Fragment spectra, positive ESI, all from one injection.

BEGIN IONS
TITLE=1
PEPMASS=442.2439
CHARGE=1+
93.070 58 C7H9+
107.086 58 C8H11+
119.086 53 C9H11+
121.101 46 C9H13+
133.101 55 C10H13+
161.096 48 C11H13O+
173.096 60 C12H13O+
215.107 52 C14H15O2+
233.117 100 C14H17O3+
255.139 48
315.159 76 C19H23O4+
333.170 54 C19H25O5+
343.154 49 C20H23O5+ loss of C2H13NO3
347.186 75 C20H27O5+ loss of C2H9NO3
361.165 47 C20H25O6+ loss of C2H11NO2
375.180 96 C21H27O6+ loss of CH9NO2
393.195 88
407.206 71 C22H31O7+ loss of H2O + NH3
END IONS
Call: C22H36NO8+; most likely C22H32O8 as [M+NH4]+. No structure assigned. RT = 9.4 min

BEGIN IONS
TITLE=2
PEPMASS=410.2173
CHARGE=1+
89.060 15 C4H9O2+
105.070 11 C8H9+
107.086 10 C8H11+
109.065 11 C7H9O+
133.101 13 C10H13+
157.050 100 C7H9O4+
203.091 12 C9H15O5+
255.138 10
315.159 15 C19H23O4+ loss of C2H9NO3
333.170 14 C19H25O5+ loss of C2H7NO2
343.154 12 C20H23O5+ loss of CH9NO2
343.191 12
347.185 12 C20H27O5+ loss of CH5NO2
361.165 19 C20H25O6+ loss of CH7NO
361.202 11
375.180 25 C21H27O6+ loss of H2O + NH3
375.218 14
393.187 16
END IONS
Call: C21H32NO7+; most likely C21H28O7 as [M+NH4]+. No structure assigned. RT = 9.4 min

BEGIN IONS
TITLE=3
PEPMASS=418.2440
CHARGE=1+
83.049 5 C5H7O+
101.060 21 C5H9O2+
111.044 48 C6H7O2+
129.055 53 C6H9O3+
147.065 28 C6H11O4+
183.102 26 C10H15O3+
201.112 100 C10H17O4+
255.159 6 C14H23O4+
329.160 11
401.217 26 C20H33O8+ loss of NH3
END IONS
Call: [M+NH4]+ of C20H32O8. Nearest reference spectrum (AA-BD)2 cylic, C1CCOC(=O)CCCCC(=O)OCCCCOC(=O)CCCCC(=O)OC1; the fit is partial, so an isomer is as likely. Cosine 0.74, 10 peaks. RT = 9.4 min

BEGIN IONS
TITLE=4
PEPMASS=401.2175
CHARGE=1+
83.049 11 C5H7O+
101.060 38 C5H9O2+
111.044 71 C6H7O2+
129.055 74 C6H9O3+
147.065 39 C6H11O4+
183.102 32 C10H15O3+
201.112 100 C10H17O4+
255.159 6 C14H23O4+
END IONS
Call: Composition C20H33O8+; not identified further. Likely class: Carboxylic acids and derivatives. RT = 9.4 min

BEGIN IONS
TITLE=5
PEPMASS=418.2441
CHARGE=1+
83.049 5 C5H7O+
101.060 21 C5H9O2+
111.044 49 C6H7O2+
129.055 56 C6H9O3+
147.065 29 C6H11O4+
183.102 26 C10H15O3+
201.112 100 C10H17O4+
255.159 6 C14H23O4+
329.160 11
401.217 26 C20H33O8+ loss of NH3
END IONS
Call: Formula C20H32O8, ion [M+NH4]+. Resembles (AA-BD)2 cylic (O=C1CCCCC(=O)OCCCCOC(=O)CCCCC(=O)OCCCCO1) but not peak for peak; possibly an isomer. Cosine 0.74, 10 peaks. RT = 9.5 min

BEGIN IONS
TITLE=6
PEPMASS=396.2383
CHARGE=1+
93.070 44 C7H9+
95.086 38 C7H11+
96.081 58
101.060 100 C5H9O2+
107.086 36 C8H11+
109.101 33 C8H13+
121.101 34 C9H13+
133.101 34 C10H13+
136.076 39
283.169 40 C19H23O2+
301.180 50 C19H25O3+ loss of C2H9NO3
305.139 44
319.191 35 C19H27O4+ loss of C2H7NO2
329.175 60 C20H25O4+ loss of CH9NO2
333.207 33 C20H29O4+ loss of CH5NO2
347.186 76 C20H27O5+ loss of CH7NO
361.201 67 C21H29O5+ loss of H2O + NH3
379.212 49 C21H31O6+ loss of NH3
END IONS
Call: Composition C21H34NO6+; not identified further. RT = 9.5 min

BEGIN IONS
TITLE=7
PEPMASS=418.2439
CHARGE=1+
83.049 5 C5H7O+
101.060 22 C5H9O2+
111.044 51 C6H7O2+
129.055 55 C6H9O3+
147.065 25 C6H11O4+
183.102 25 C10H15O3+
201.112 100 C10H17O4+
255.159 6 C14H23O4+
329.160 11
401.217 26 C20H33O8+ loss of NH3
END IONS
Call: [M+NH4]+ of C20H32O8. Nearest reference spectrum (AA-BD)2 cylic, O1CCCCOC(=O)CCCCC(=O)OCCCCOC(=O)CCCCC1=O; the fit is partial, so an isomer is as likely. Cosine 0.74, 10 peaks. RT = 9.6 min

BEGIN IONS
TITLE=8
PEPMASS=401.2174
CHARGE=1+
83.049 11 C5H7O+
101.060 38 C5H9O2+
111.044 73 C6H7O2+
129.055 75 C6H9O3+
147.065 42 C6H11O4+
183.102 33 C10H15O3+
201.112 100 C10H17O4+
255.159 6 C14H23O4+
END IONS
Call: Composition C20H33O8+; not identified further. Likely class: Carboxylic acids and derivatives. RT = 9.6 min

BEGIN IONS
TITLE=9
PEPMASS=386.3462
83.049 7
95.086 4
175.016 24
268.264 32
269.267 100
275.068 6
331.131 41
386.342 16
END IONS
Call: No annotation. RT = 9.7 min

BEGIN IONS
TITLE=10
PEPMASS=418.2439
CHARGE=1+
83.049 5 C5H7O+
101.060 20 C5H9O2+
111.044 47 C6H7O2+
129.055 52 C6H9O3+
147.065 28 C6H11O4+
183.102 25 C10H15O3+
201.112 100 C10H17O4+
255.159 5 C14H23O4+
329.160 10
401.217 26 C20H33O8+ loss of NH3
END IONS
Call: [M+NH4]+ of C20H32O8. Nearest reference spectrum (AA-BD)2 cylic, O=C1CCCCC(=O)OCCCCOC(=O)CCCCC(=O)OCCCCO1; the fit is partial, so an isomer is as likely. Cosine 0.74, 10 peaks. RT = 9.7 min

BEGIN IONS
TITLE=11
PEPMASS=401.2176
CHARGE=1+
83.049 12 C5H7O+
101.060 39 C5H9O2+
111.044 72 C6H7O2+
129.055 75 C6H9O3+
147.065 42 C6H11O4+
183.102 34 C10H15O3+
201.112 100 C10H17O4+
255.159 6 C14H23O4+
END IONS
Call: Composition C20H33O8+; not identified further. Likely class: Carboxylic acids and derivatives. RT = 9.7 min

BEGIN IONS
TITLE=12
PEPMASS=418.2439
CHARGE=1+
83.049 5 C5H7O+
101.060 21 C5H9O2+
111.044 49 C6H7O2+
129.055 56 C6H9O3+
147.065 30 C6H11O4+
183.102 26 C10H15O3+
201.112 100 C10H17O4+
255.159 6 C14H23O4+
329.160 11
401.217 28 C20H33O8+ loss of NH3
END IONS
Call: [M+NH4]+ of C20H32O8. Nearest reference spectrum (AA-BD)2 cylic, O=C1CCCCC(=O)OCCCCOC(=O)CCCCC(=O)OCCCCO1; the fit is partial, so an isomer is as likely. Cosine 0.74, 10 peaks. RT = 9.8 min

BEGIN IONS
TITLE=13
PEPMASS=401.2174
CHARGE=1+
83.049 11 C5H7O+
101.060 37 C5H9O2+
111.044 72 C6H7O2+
129.055 74 C6H9O3+
147.065 40 C6H11O4+
183.102 32 C10H15O3+
201.112 100 C10H17O4+
255.159 6 C14H23O4+
401.223 4
END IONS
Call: Composition C20H33O8+; not identified further. Likely class: Carboxylic acids and derivatives. RT = 9.8 min

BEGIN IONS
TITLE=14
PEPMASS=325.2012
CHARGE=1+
81.070 18 C6H9+
95.086 21 C7H11+
107.086 17 C8H11+
109.101 18 C8H13+
119.086 17 C9H11+
121.101 18 C9H13+
133.101 17 C10H13+
149.096 17 C10H13O+
163.112 18 C11H15O+
191.107 20 C12H15O2+
209.117 100 C12H17O3+
223.132 18
233.117 17
237.112 74 C13H17O4+ loss of C5H12O
265.181 33 C16H25O3+ loss of C2H4O2
279.196 55 C17H27O3+ loss of CH2O2
293.175 24 C17H25O4+ loss of CH4O
307.192 40
END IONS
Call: Composition C18H29O5+; not identified further. RT = 9.9 min

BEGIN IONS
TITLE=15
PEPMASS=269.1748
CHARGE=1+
95.086 6 C7H11+
107.085 4 C8H11+
109.101 20 C8H13+
125.096 5 C8H13O+
135.080 13 C9H11O+
137.096 10 C9H13O+
139.075 14 C8H11O2+
149.133 15 C11H17+
151.148 13 C11H19+
167.143 10 C11H19O+
175.148 5 C13H19+ loss of C2H6O4
191.143 8 C13H19O+ loss of C2H6O3
193.159 8 C13H21O+ loss of C2H4O3
195.138 100 C12H19O2+ loss of C3H6O2
237.149 5 C14H21O3+ loss of CH4O
269.174 13 C15H25O4+ (precursor)
END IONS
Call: C15H25O4+; most likely C15H24O4 as [M+H]+. No structure assigned. RT = 9.9 min

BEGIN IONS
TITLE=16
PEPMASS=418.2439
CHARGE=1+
83.049 4 C5H7O+
101.060 20 C5H9O2+
111.044 45 C6H7O2+
129.055 52 C6H9O3+
147.065 27 C6H11O4+
183.102 26 C10H15O3+
201.112 100 C10H17O4+
255.159 6 C14H23O4+
329.160 11
401.218 28 C20H33O8+ loss of NH3
END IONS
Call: [M+NH4]+ of C20H32O8. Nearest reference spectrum (AA-BD)2 cylic, O=C1CCCCC(=O)OCCCCOC(=O)CCCCC(=O)OCCCCO1; the fit is partial, so an isomer is as likely. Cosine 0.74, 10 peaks. RT = 9.9 min

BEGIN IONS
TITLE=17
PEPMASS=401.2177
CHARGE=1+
83.049 12 C5H7O+
101.060 38 C5H9O2+
111.044 76 C6H7O2+
129.055 78 C6H9O3+
147.065 42 C6H11O4+
183.102 32 C10H15O3+
201.112 100 C10H17O4+
255.159 7 C14H23O4+
END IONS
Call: Composition C20H33O8+; not identified further. Likely class: Carboxylic acids and derivatives. RT = 9.9 min

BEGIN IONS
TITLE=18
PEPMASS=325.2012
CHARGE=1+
79.054 13 C6H7+
81.070 15 C6H9+
83.086 13 C6H11+
95.086 19 C7H11+
105.070 13 C8H9+
107.086 15 C8H11+
109.101 15 C8H13+
119.086 19 C9H11+
121.101 19 C9H13+
133.101 17 C10H13+
149.096 14 C10H13O+
153.055 21 C8H9O3+
167.070 22 C9H11O3+
207.138 100 C13H19O2+
209.060 29
225.148 34 C13H21O3+
237.109 14
269.138 19 C14H21O5+ loss of C4H8
END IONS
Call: Best ion formula, uncertain: C18H29O5+. RT = 10.0 min

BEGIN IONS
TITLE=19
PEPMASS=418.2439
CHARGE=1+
83.049 5 C5H7O+
101.060 20 C5H9O2+
111.044 45 C6H7O2+
129.055 52 C6H9O3+
147.065 28 C6H11O4+
183.102 25 C10H15O3+
201.112 100 C10H17O4+
255.159 6 C14H23O4+
329.160 11
401.217 27 C20H33O8+ loss of NH3
END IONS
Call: Tentative: (AA-BD)2 cylic (C20H32O8, [M+NH4]+), O=C1CCCCC(=O)OCCCCOC(=O)CCCCC(=O)OCCCCO1, or a close isomer. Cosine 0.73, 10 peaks. RT = 10.0 min

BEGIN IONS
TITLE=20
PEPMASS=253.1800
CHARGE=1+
95.049 4 C6H7O+
97.029 8 C5H5O2+
107.086 4 C8H11+
123.044 8 C7H7O2+
141.055 45 C7H9O3+
179.107 18 C11H15O2+ loss of C4H10O
197.117 100 C11H17O3+ loss of C4H8
221.118 5
221.153 5 C14H21O2+ loss of CH4O
253.180 18 C15H25O3+ (precursor)
END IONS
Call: C15H25O3+; most likely C15H24O3 as [M+H]+. No structure assigned. RT = 10.0 min

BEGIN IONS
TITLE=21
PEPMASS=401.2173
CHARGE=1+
83.049 12 C5H7O+
101.060 37 C5H9O2+
111.044 75 C6H7O2+
129.055 76 C6H9O3+
139.003 5
147.065 42 C6H11O4+
157.013 9 C6H5O5+
183.102 32 C10H15O3+
201.112 100 C10H17O4+
255.159 6 C14H23O4+
END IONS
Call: Composition C20H33O8+; not identified further. Likely class: Carboxylic acids and derivatives. RT = 10.0 min

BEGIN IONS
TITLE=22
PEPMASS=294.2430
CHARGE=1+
81.070 58 C6H9+
93.070 68 C7H9+
95.086 67 C7H11+
99.081 100 C6H11O+
107.086 52 C8H11+
109.101 40 C8H13+
119.086 45 C9H11+
121.101 42 C9H13+
133.101 52 C10H13+
135.117 39 C10H15+
151.112 90 C10H15O+
157.050 48
161.133 81 C12H17+
163.112 43 C11H15O+
179.143 70 C12H19O+
196.170 69 C12H22NO+ loss of C6H10O
259.206 53 C18H27O+ loss of H2O + NH3
277.217 100 C18H29O2+ loss of NH3
END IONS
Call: Composition C18H32NO2+; not identified further. RT = 10.1 min

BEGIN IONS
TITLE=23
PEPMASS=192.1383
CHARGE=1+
100.076 5 C5H10NO+ loss of C7H8
119.049 100 C8H7O+ loss of C4H11N
149.029 7
150.037 7
192.138 81 C12H18NO+ (precursor)
END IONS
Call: Composition C12H18NO+; not identified further. Likely class: Benzene and substituted derivatives. RT = 10.1 min

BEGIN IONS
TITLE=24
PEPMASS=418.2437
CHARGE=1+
83.049 5 C5H7O+
101.060 22 C5H9O2+
111.044 47 C6H7O2+
129.055 53 C6H9O3+
147.065 29 C6H11O4+
183.102 26 C10H15O3+
201.112 100 C10H17O4+
255.159 6 C14H23O4+
329.160 11
401.217 27 C20H33O8+ loss of NH3
END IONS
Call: Formula C20H32O8, ion [M+NH4]+. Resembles (AA-BD)2 cylic (C1CCC(=O)OCCCCOC(=O)CCCCC(=O)OCCCCOC(=O)C1) but not peak for peak; possibly an isomer. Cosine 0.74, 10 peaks. RT = 10.1 min

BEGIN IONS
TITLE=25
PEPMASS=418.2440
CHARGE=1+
83.049 5 C5H7O+
101.060 21 C5H9O2+
111.044 47 C6H7O2+
129.055 53 C6H9O3+
147.065 29 C6H11O4+
183.102 26 C10H15O3+
201.112 100 C10H17O4+
255.159 6 C14H23O4+
329.160 11
401.217 26 C20H33O8+ loss of NH3
END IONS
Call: Tentative: (AA-BD)2 cylic (C20H32O8, [M+NH4]+), O=C1CCCCC(=O)OCCCCOC(=O)CCCCC(=O)OCCCCO1, or a close isomer. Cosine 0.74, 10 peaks. RT = 10.2 min

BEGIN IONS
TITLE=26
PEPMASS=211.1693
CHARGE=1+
81.070 25 C6H9+
83.086 23 C6H11+
85.065 6 C5H9O+
85.101 16 C6H13+
95.049 7 C6H7O+
95.086 46 C7H11+
97.101 14 C7H13+
98.984 29
109.065 19 C7H9O+
109.101 61 C8H13+
113.060 7 C6H9O2+ loss of C7H14
123.081 16 C8H11O+ loss of C5H12O
123.117 27 C9H15+ loss of C4H8O2
127.075 40 C7H11O2+ loss of C6H12
137.096 8 C9H13O+ loss of C4H10O
141.091 8 C8H13O2+ loss of C5H10
165.164 29 C12H21+ loss of CH2O2
211.169 100 C13H23O2+ (precursor)
END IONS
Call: C13H23O2+; most likely C13H22O2 as [M+H]+. No structure assigned. RT = 10.3 min.
Structure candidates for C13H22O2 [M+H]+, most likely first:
  2-heptyl-3,4-dimethyl-2H-furan-5-one, CCCCCCCC1OC(=O)C(C)=C1C 17%
  5-methyl-3-(5-methylheptyl)furan-2(5H)-one, CCC(C)CCCCC1=CC(C)OC1=O 4%
  3-nonylideneoxolan-2-one, CCCCCCCCC=C1CCOC1=O 3%
  none of these 76%

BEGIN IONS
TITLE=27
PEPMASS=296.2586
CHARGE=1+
79.054 17 C6H7+
81.070 77 C6H9+
83.086 20 C6H11+
93.070 28 C7H9+
95.086 75 C7H11+
107.086 31 C8H11+
109.101 65 C8H13+
119.086 23 C9H11+
121.101 31 C9H13+
123.117 36 C9H15+
127.112 60 C8H15O+
135.117 46 C10H15+
149.133 18 C11H17+
161.096 29 C11H13O+
169.122 29 C10H17O2+
243.211 25 C18H27+ loss of 2 H2O + NH3
261.222 46 C18H29O+ loss of H2O + NH3
279.232 100 C18H31O2+ loss of NH3
END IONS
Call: Composition C18H34NO2+; not identified further. Likely class: Fatty Acyls. RT = 10.3 min

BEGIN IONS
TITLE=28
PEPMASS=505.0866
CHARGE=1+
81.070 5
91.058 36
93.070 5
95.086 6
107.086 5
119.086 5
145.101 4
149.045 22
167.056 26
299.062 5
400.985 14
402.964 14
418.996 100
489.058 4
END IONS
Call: Unassigned. RT = 10.3 min

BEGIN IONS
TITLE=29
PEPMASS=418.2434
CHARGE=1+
83.049 5 C5H7O+
99.044 11
100.047 4
101.060 21 C5H9O2+
111.044 48 C6H7O2+
129.055 56 C6H9O3+
147.065 31 C6H11O4+
183.102 26 C10H15O3+
201.112 100 C10H17O4+
255.159 6 C14H23O4+
329.160 11
401.217 25 C20H33O8+ loss of NH3
END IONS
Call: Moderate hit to (AA-BD)2 cylic, O=C1CCCCC(=O)OCCCCOC(=O)CCCCC(=O)OCCCCO1; C20H32O8 as [M+NH4]+. The formula is firmer than the structure. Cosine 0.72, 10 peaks. RT = 10.3 min

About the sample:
Source given for the study: environmental samples
Acquired on: Q Exactive
Study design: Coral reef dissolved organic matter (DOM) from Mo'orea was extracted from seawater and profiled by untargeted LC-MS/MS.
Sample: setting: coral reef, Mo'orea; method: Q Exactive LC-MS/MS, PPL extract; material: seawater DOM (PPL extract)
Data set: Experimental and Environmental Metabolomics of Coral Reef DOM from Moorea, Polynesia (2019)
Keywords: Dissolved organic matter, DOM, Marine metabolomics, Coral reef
